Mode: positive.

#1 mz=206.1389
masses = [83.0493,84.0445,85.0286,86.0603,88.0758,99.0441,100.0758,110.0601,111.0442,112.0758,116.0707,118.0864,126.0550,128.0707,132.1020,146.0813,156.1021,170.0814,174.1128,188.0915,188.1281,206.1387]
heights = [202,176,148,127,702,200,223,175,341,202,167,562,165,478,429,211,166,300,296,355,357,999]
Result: Composition C9H20NO4+; not identified further. Observed at 52 s.
Peak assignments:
- 206.1387 C9H20NO4+ (precursor)
- 188.1281 C9H18NO3+
- 174.1128 C8H16NO3+
- 156.1021 C8H14NO2+
- 146.0813 C6H12NO3+
- 132.1020 C6H14NO2+
- 128.0707 C6H10NO2+
- 126.0550 C6H8NO2+
- 118.0864 C5H12NO2+
- 116.0707 C5H10NO2+
- 112.0758 C6H10NO+
- 111.0442 C6H7O2+
- 110.0601 C6H8NO+
- 100.0758 C5H10NO+
- 99.0441 C5H7O2+
- 88.0758 C4H10NO+
- 86.0603 C4H8NO+
- 85.0286 C4H5O2+
- 84.0445 C4H6NO+
- 83.0493 C5H7O+

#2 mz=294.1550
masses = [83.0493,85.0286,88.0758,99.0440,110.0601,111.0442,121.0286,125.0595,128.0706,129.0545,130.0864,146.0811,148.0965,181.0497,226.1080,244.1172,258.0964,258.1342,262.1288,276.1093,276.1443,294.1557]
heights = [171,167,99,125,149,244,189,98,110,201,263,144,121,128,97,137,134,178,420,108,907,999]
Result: C12H24NO7+; most likely C12H23NO7 as [M+H]+. No structure assigned. Observed at 52 s.
Peak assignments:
- 294.1557 C12H24NO7+ (precursor)
- 276.1443 C12H22NO6+
- 262.1288 C11H20NO6+
- 258.1342 C12H20NO5+
- 244.1172 C11H18NO5+
- 226.1080 C11H16NO4+
- 181.0497 C9H9O4+
- 148.0965 C6H14NO3+
- 146.0811 C6H12NO3+
- 130.0864 C6H12NO2+
- 129.0545 C6H9O3+
- 128.0706 C6H10NO2+
- 125.0595 C7H9O2+
- 121.0286 C7H5O2+
- 111.0442 C6H7O2+
- 110.0601 C6H8NO+
- 99.0440 C5H7O2+
- 88.0758 C4H10NO+
- 85.0286 C4H5O2+
- 83.0493 C5H7O+

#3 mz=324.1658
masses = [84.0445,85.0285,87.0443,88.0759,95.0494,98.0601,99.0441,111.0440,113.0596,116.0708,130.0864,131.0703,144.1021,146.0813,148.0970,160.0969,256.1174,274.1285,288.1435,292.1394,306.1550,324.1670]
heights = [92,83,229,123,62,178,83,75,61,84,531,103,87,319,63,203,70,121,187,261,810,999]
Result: Composition C13H26NO8+; not identified further. Observed at 54 s.
Peak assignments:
- 324.1670 C13H26NO8+ (precursor)
- 306.1550 C13H24NO7+
- 292.1394 C12H22NO7+
- 288.1435 C13H22NO6+
- 274.1285 C12H20NO6+
- 256.1174 C12H18NO5+
- 160.0969 C7H14NO3+
- 148.0970 C6H14NO3+
- 146.0813 C6H12NO3+
- 144.1021 C7H14NO2+
- 131.0703 C6H11O3+
- 130.0864 C6H12NO2+
- 116.0708 C5H10NO2+
- 113.0596 C6H9O2+
- 111.0440 C6H7O2+
- 99.0441 C5H7O2+
- 98.0601 C5H8NO+
- 95.0494 C6H7O+
- 88.0759 C4H10NO+
- 87.0443 C4H7O2+
- 85.0285 C4H5O2+
- 84.0445 C4H6NO+

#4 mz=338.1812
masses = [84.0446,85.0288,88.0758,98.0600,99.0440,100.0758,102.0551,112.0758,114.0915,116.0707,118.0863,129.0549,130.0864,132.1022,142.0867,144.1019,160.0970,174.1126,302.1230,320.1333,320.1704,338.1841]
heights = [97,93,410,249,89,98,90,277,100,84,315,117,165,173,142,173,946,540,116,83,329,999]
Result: Unknown. Observed at 56 s.

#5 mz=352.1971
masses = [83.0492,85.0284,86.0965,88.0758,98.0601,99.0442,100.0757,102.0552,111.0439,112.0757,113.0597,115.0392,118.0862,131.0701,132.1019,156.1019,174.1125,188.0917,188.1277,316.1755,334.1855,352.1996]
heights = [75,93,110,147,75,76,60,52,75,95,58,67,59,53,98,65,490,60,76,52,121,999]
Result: Not annotated. Observed at 56 s.

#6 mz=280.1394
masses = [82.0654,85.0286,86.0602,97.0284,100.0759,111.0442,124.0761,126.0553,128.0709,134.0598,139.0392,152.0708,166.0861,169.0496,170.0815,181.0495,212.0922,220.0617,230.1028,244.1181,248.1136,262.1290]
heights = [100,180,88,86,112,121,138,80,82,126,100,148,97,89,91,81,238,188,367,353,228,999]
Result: C11H22NO7+; most likely C11H21NO7 as [M+H]+. No structure assigned. Observed at 57 s.
Peak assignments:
- 262.1290 C11H20NO6+
- 248.1136 C10H18NO6+
- 244.1181 C11H18NO5+
- 230.1028 C10H16NO5+
- 212.0922 C10H14NO4+
- 181.0495 C9H9O4+
- 170.0815 C8H12NO3+
- 169.0496 C8H9O4+
- 166.0861 C9H12NO2+
- 152.0708 C8H10NO2+
- 139.0392 C7H7O3+
- 134.0598 C8H8NO+
- 128.0709 C6H10NO2+
- 126.0553 C6H8NO2+
- 124.0761 C7H10NO+
- 111.0442 C6H7O2+
- 100.0759 C5H10NO+
- 97.0284 C5H5O2+
- 86.0602 C4H8NO+
- 85.0286 C4H5O2+
- 82.0654 C5H8N+

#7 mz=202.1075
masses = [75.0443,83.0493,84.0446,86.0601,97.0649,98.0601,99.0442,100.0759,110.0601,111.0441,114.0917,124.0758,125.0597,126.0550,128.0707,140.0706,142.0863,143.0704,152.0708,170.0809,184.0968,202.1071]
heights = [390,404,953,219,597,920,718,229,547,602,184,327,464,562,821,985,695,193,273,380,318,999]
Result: Composition C9H16NO4+; not identified further. Observed at 57 s.
Peak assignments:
- 202.1071 C9H16NO4+ (precursor)
- 184.0968 C9H14NO3+
- 170.0809 C8H12NO3+
- 152.0708 C8H10NO2+
- 143.0704 C7H11O3+
- 142.0863 C7H12NO2+
- 140.0706 C7H10NO2+
- 128.0707 C6H10NO2+
- 126.0550 C6H8NO2+
- 125.0597 C7H9O2+
- 124.0758 C7H10NO+
- 114.0917 C6H12NO+
- 111.0441 C6H7O2+
- 110.0601 C6H8NO+
- 100.0759 C5H10NO+
- 99.0442 C5H7O2+
- 98.0601 C5H8NO+
- 97.0649 C6H9O+
- 86.0601 C4H8NO+
- 84.0446 C4H6NO+
- 83.0493 C5H7O+
- 75.0443 C3H7O2+

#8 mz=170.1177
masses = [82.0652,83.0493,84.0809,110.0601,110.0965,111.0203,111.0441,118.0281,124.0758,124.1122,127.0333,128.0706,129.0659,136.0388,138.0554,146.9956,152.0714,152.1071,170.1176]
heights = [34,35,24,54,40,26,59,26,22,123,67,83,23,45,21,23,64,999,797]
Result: C9H16NO2+; most likely C9H15NO2 as [M+H]+. No structure assigned. Observed at 57 s.
Peak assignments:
- 170.1176 C9H16NO2+ (precursor)
- 152.1071 C9H14NO+
- 128.0706 C6H10NO2+
- 124.1122 C8H14N+
- 111.0441 C6H7O2+
- 110.0965 C7H12N+
- 110.0601 C6H8NO+

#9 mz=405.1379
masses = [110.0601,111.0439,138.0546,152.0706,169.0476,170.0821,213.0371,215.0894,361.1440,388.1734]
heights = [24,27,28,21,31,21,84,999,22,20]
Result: Unassigned. Observed at 59 s.

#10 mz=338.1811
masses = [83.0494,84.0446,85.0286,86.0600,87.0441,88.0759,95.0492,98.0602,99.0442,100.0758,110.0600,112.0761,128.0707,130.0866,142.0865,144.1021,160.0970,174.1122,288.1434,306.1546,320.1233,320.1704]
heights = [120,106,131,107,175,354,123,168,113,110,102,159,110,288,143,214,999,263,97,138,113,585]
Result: Composition C14H28NO8+; not identified further. Observed at 61 s.
Peak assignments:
- 320.1704 C14H26NO7+
- 306.1546 C13H24NO7+
- 288.1434 C13H22NO6+
- 174.1122 C8H16NO3+
- 160.0970 C7H14NO3+
- 144.1021 C7H14NO2+
- 142.0865 C7H12NO2+
- 130.0866 C6H12NO2+
- 128.0707 C6H10NO2+
- 112.0761 C6H10NO+
- 110.0600 C6H8NO+
- 100.0758 C5H10NO+
- 99.0442 C5H7O2+
- 98.0602 C5H8NO+
- 95.0492 C6H7O+
- 88.0759 C4H10NO+
- 87.0441 C4H7O2+
- 86.0600 C4H8NO+
- 85.0286 C4H5O2+
- 84.0446 C4H6NO+
- 83.0494 C5H7O+

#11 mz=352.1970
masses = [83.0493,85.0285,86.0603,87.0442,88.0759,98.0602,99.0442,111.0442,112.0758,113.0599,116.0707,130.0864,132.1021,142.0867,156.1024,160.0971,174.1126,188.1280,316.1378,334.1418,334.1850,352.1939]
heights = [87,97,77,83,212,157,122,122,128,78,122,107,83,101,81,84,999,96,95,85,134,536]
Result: No confident match or formula. Observed at 62 s.

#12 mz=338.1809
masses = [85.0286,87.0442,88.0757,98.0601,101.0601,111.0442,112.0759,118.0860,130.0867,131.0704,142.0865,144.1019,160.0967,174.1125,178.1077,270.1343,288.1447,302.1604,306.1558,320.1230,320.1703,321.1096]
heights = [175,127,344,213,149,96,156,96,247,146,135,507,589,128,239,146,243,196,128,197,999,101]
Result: Composition C14H28NO8+; not identified further. Observed at 67 s.
Peak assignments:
- 320.1703 C14H26NO7+
- 306.1558 C13H24NO7+
- 302.1604 C14H24NO6+
- 288.1447 C13H22NO6+
- 270.1343 C13H20NO5+
- 178.1077 C7H16NO4+
- 174.1125 C8H16NO3+
- 160.0967 C7H14NO3+
- 144.1019 C7H14NO2+
- 142.0865 C7H12NO2+
- 131.0704 C6H11O3+
- 130.0867 C6H12NO2+
- 118.0860 C5H12NO2+
- 112.0759 C6H10NO+
- 111.0442 C6H7O2+
- 101.0601 C5H9O2+
- 98.0601 C5H8NO+
- 88.0757 C4H10NO+
- 87.0442 C4H7O2+
- 85.0286 C4H5O2+

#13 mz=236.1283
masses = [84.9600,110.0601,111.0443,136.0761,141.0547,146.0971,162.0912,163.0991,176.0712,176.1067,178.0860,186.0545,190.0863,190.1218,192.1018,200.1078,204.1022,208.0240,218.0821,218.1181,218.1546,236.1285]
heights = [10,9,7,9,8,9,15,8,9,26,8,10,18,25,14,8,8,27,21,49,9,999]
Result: Composition C13H18NO3+; not identified further. Observed at 73 s.
Peak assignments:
- 236.1285 C13H18NO3+ (precursor)
- 218.1181 C13H16NO2+
- 204.1022 C12H14NO2+
- 200.1078 C13H14NO+
- 192.1018 C11H14NO2+
- 190.1218 C12H16NO+
- 190.0863 C11H12NO2+
- 178.0860 C10H12NO2+
- 176.1067 C11H14NO+
- 176.0712 C10H10NO2+
- 163.0991 C10H13NO+•
- 162.0912 C10H12NO+
- 146.0971 C10H12N+
- 141.0547 C7H9O3+
- 136.0761 C8H10NO+
- 111.0443 C6H7O2+
- 110.0601 C6H8NO+

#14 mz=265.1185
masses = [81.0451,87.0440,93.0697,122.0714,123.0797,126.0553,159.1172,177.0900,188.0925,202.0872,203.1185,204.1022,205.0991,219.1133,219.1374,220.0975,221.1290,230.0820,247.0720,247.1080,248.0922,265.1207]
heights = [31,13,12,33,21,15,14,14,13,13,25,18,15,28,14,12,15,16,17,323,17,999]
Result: Unassigned. Observed at 79 s.

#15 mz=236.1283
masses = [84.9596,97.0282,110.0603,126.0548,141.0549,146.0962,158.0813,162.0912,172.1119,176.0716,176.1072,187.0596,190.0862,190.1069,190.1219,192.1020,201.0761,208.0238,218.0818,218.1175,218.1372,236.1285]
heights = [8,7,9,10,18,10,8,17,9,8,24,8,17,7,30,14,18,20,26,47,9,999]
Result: Composition C13H18NO3+; not identified further. Observed at 79 s.
Peak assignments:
- 236.1285 C13H18NO3+ (precursor)
- 218.1175 C13H16NO2+
- 192.1020 C11H14NO2+
- 190.1219 C12H16NO+
- 190.0862 C11H12NO2+
- 176.1072 C11H14NO+
- 176.0716 C10H10NO2+
- 172.1119 C12H14N+
- 162.0912 C10H12NO+
- 158.0813 C7H12NO3+
- 146.0962 C10H12N+
- 141.0549 C7H9O3+
- 126.0548 C6H8NO2+
- 110.0603 C6H8NO+
- 97.0282 C5H5O2+

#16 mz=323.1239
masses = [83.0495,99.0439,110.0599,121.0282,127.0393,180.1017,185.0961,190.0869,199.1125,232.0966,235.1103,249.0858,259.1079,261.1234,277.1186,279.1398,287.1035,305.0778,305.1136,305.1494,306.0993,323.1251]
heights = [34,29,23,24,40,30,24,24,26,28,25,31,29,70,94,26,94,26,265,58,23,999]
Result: Composition C15H19N2O6+; not identified further. Observed at 79 s.
Peak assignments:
- 323.1251 C15H19N2O6+ (precursor)
- 305.1136 C15H17N2O5+
- 287.1035 C15H15N2O4+
- 277.1186 C14H17N2O4+
- 261.1234 C14H17N2O3+
- 259.1079 C14H15N2O3+
- 232.0966 C13H14NO3+
- 199.1125 C14H15O+
- 190.0869 C11H12NO2+
- 185.0961 C13H13O+
- 180.1017 C10H14NO2+
- 127.0393 C6H7O3+
- 121.0282 C7H5O2+
- 110.0599 C6H8NO+
- 99.0439 C5H7O2+
- 83.0495 C5H7O+

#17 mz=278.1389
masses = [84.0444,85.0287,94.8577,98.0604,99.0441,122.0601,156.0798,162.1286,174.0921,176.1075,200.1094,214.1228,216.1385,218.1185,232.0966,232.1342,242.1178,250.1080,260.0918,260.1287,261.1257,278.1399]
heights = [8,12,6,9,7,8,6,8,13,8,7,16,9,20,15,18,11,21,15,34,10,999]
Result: Composition C15H20NO4+; not identified further. Observed at 84 s.
Peak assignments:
- 278.1399 C15H20NO4+ (precursor)
- 260.1287 C15H18NO3+
- 250.1080 C13H16NO4+
- 242.1178 C15H16NO2+
- 232.1342 C14H18NO2+
- 232.0966 C13H14NO3+
- 218.1185 C13H16NO2+
- 216.1385 C14H18NO+
- 214.1228 C14H16NO+
- 176.1075 C11H14NO+
- 174.0921 C11H12NO+
- 162.1286 C11H16N+
- 122.0601 C7H8NO+
- 99.0441 C5H7O2+
- 98.0604 C5H8NO+
- 85.0287 C4H5O2+
- 84.0444 C4H6NO+

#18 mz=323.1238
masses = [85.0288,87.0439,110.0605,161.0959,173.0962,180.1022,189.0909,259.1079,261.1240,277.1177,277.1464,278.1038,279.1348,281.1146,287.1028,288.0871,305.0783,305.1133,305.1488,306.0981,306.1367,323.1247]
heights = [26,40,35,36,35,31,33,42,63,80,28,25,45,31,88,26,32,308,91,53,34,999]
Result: Composition C15H19N2O6+; not identified further. Observed at 85 s.
Peak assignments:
- 323.1247 C15H19N2O6+ (precursor)
- 306.0981 C15H16NO6+
- 305.1133 C15H17N2O5+
- 288.0871 C15H14NO5+
- 287.1028 C15H15N2O4+
- 279.1348 C14H19N2O4+
- 277.1177 C14H17N2O4+
- 261.1240 C14H17N2O3+
- 259.1079 C14H15N2O3+
- 189.0909 C12H13O2+
- 180.1022 C10H14NO2+
- 173.0962 C12H13O+
- 161.0959 C11H13O+
- 110.0605 C6H8NO+
- 87.0439 C4H7O2+
- 85.0288 C4H5O2+

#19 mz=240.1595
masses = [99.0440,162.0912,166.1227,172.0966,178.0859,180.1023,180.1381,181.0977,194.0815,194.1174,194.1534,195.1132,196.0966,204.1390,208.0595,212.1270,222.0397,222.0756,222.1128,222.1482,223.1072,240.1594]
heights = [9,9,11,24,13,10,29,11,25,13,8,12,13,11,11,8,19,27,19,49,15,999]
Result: Composition C13H22NO3+; not identified further. Observed at 87 s.
Peak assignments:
- 240.1594 C13H22NO3+ (precursor)
- 222.1482 C13H20NO2+
- 204.1390 C13H18NO+
- 196.0966 C10H14NO3+
- 194.1534 C12H20NO+
- 194.1174 C11H16NO2+
- 180.1381 C11H18NO+
- 180.1023 C10H14NO2+
- 178.0859 C10H12NO2+
- 172.0966 C8H14NO3+
- 166.1227 C10H16NO+
- 162.0912 C10H12NO+
- 99.0440 C5H7O2+

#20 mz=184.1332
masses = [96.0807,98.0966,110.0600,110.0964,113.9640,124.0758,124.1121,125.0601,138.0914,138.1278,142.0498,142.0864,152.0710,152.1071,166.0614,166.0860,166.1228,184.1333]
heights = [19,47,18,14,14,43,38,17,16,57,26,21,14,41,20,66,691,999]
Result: C10H18NO2+; most likely C10H17NO2 as [M+H]+. No structure assigned. Observed at 90 s.
Peak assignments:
- 184.1333 C10H18NO2+ (precursor)
- 166.1228 C10H16NO+
- 152.1071 C9H14NO+
- 138.1278 C9H16N+
- 124.1121 C8H14N+
- 124.0758 C7H10NO+
- 98.0966 C6H12N+

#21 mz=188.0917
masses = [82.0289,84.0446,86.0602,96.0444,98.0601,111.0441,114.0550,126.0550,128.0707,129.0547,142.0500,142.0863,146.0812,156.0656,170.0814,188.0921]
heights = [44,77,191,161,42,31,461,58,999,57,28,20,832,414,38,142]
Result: Composition C8H14NO4+; not identified further. Class: Organooxygen compounds. Observed at 91 s.
Peak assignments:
- 188.0921 C8H14NO4+ (precursor)
- 156.0656 C7H10NO3+
- 146.0812 C6H12NO3+
- 129.0547 C6H9O3+
- 128.0707 C6H10NO2+
- 126.0550 C6H8NO2+
- 114.0550 C5H8NO2+
- 98.0601 C5H8NO+
- 96.0444 C5H6NO+
- 86.0602 C4H8NO+
- 84.0446 C4H6NO+
- 82.0289 C4H4NO+

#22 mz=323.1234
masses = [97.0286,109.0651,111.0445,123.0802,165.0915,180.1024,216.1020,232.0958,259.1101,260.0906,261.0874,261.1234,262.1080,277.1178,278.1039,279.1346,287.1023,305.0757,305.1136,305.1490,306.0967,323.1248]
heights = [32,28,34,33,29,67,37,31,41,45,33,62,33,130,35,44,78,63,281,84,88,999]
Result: Composition C15H19N2O6+; not identified further. Observed at 91 s.
Peak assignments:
- 323.1248 C15H19N2O6+ (precursor)
- 306.0967 C15H16NO6+
- 305.1136 C15H17N2O5+
- 287.1023 C15H15N2O4+
- 279.1346 C14H19N2O4+
- 277.1178 C14H17N2O4+
- 262.1080 C14H16NO4+
- 261.1234 C14H17N2O3+
- 261.0874 C13H13N2O4+
- 216.1020 C13H14NO2+
- 180.1024 C10H14NO2+
- 165.0915 C10H13O2+
- 123.0802 C8H11O+
- 111.0445 C6H7O2+
- 109.0651 C7H9O+
- 97.0286 C5H5O2+

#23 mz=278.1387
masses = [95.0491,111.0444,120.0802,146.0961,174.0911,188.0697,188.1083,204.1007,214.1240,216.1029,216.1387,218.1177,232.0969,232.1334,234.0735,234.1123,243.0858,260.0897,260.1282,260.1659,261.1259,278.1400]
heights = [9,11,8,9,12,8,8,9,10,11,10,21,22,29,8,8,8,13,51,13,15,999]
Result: Composition C15H20NO4+; not identified further. Observed at 92 s.
Peak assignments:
- 278.1400 C15H20NO4+ (precursor)
- 260.1282 C15H18NO3+
- 234.1123 C13H16NO3+
- 232.1334 C14H18NO2+
- 232.0969 C13H14NO3+
- 218.1177 C13H16NO2+
- 216.1387 C14H18NO+
- 216.1029 C13H14NO2+
- 174.0911 C11H12NO+
- 146.0961 C10H12N+
- 120.0802 C8H10N+
- 111.0444 C6H7O2+
- 95.0491 C6H7O+

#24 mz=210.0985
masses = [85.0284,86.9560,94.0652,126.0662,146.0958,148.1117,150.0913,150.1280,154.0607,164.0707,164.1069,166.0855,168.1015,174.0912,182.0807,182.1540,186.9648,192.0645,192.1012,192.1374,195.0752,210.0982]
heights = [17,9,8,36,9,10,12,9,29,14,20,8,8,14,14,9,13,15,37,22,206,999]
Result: C8H12N5O2+; most likely C8H11N5O2 as [M+H]+. No structure assigned. Observed at 92 s.
Ranked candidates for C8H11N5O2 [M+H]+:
- 8-hydroxy-6-imino-1,3,9-trimethylpurin-2-one, Cn1c(=N)c2nc(O)n(C)c2n(C)c1=O (0.08)
- 2-amino-6-methoxy-7,9-dimethylpurin-8-one, COc1nc(N)nc2c1n(C)c(=O)n2C (0.06)
- 8-Aminocaffeine, Cn1c(=O)c2c(nc(N)n2C)n(C)c1=O (0.04)
- Cn1c(=O)c2c(nc(O)n2C)n(C)c1=N (in silico) (0.03)
- none of these (0.79)
Peak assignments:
- 210.0982 C8H12N5O2+ (precursor)
- 195.0752 C7H9N5O2+•
- 154.0607 C6H8N3O2+
- 126.0662 C5H8N3O+
- 94.0652 C6H8N+
- 85.0284 C4H5O2+

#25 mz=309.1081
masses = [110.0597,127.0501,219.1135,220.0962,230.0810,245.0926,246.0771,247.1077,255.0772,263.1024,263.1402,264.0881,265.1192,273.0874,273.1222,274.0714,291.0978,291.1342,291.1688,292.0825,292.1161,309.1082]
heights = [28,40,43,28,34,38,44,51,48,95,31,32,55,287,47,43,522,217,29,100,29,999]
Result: Composition C14H17N2O6+; not identified further. Observed at 92 s.
Peak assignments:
- 309.1082 C14H17N2O6+ (precursor)
- 292.0825 C14H14NO6+
- 291.0978 C14H15N2O5+
- 274.0714 C14H12NO5+
- 273.0874 C14H13N2O4+
- 265.1192 C13H17N2O4+
- 263.1024 C13H15N2O4+
- 255.0772 C14H11N2O3+
- 247.1077 C13H15N2O3+
- 246.0771 C13H12NO4+
- 245.0926 C13H13N2O3+
- 230.0810 C13H12NO3+
- 220.0962 C12H14NO3+
- 219.1135 C12H15N2O2+
- 127.0501 C5H7N2O2+
- 110.0597 C6H8NO+

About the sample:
Source given for the study: environmental samples
MS platform: Q Exactive
Preparation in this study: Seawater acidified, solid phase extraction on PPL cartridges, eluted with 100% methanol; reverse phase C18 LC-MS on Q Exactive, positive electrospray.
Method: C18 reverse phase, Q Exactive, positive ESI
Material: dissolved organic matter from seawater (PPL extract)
Extract: solid phase extraction (PPL), methanol
Data set: Lab ETNP 2017 and 2018
Repository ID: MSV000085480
